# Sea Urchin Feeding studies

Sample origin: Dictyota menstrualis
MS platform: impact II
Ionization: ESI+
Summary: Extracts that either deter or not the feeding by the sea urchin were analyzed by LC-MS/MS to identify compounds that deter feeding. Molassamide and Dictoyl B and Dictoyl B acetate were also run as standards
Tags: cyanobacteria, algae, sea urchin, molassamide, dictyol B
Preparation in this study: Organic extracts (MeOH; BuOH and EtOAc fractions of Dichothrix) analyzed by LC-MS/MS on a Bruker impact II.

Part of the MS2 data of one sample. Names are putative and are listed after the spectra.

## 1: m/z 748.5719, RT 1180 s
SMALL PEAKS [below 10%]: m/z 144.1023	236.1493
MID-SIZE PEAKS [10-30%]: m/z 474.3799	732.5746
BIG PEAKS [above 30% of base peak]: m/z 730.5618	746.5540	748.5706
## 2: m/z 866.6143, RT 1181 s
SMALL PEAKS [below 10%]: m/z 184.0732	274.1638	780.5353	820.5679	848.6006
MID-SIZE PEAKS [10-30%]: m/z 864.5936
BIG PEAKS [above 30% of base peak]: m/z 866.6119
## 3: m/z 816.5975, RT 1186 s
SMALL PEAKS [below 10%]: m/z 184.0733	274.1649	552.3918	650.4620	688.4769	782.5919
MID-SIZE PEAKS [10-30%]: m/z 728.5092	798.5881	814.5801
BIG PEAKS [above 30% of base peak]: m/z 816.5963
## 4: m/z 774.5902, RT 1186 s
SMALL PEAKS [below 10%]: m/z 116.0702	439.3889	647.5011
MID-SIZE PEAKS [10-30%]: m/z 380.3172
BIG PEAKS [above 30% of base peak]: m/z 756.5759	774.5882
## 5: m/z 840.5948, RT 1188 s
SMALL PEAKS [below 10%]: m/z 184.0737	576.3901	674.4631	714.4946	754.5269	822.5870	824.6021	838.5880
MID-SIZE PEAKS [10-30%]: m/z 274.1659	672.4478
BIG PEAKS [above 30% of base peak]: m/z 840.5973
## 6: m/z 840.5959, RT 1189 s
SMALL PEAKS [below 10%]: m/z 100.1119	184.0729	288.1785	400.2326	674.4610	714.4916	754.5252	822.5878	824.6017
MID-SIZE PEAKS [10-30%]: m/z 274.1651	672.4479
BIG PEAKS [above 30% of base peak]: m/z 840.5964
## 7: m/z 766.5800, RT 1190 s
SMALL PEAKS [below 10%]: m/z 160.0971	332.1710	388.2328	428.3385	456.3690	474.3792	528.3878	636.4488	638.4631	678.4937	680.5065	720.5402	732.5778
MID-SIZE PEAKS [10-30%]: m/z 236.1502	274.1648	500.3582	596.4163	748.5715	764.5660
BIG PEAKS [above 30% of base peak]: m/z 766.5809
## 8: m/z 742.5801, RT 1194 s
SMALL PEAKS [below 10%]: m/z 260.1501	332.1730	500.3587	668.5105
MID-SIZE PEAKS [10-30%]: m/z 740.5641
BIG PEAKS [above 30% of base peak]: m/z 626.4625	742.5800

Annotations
1 (748.5719): Formula only (level 4): ion C44H78NO8+; adduct uncertain.
Peak formulas, by exact mass: 144.1023: C7H14NO2+; 236.1493: C10H22NO5+; 474.3799: C26H52NO6+; 730.5618: C44H76NO7+ loss of H2O; 748.5706: C44H78NO8+ (precursor)
2 (866.6143): Unassigned.
3 (816.5975): No confident match or formula.
4 (774.5902): No confident match or formula.
5 (840.5948): Not annotated.
6 (840.5959): Unknown.
7 (766.5800): Unknown.
8 (742.5801): No annotation.
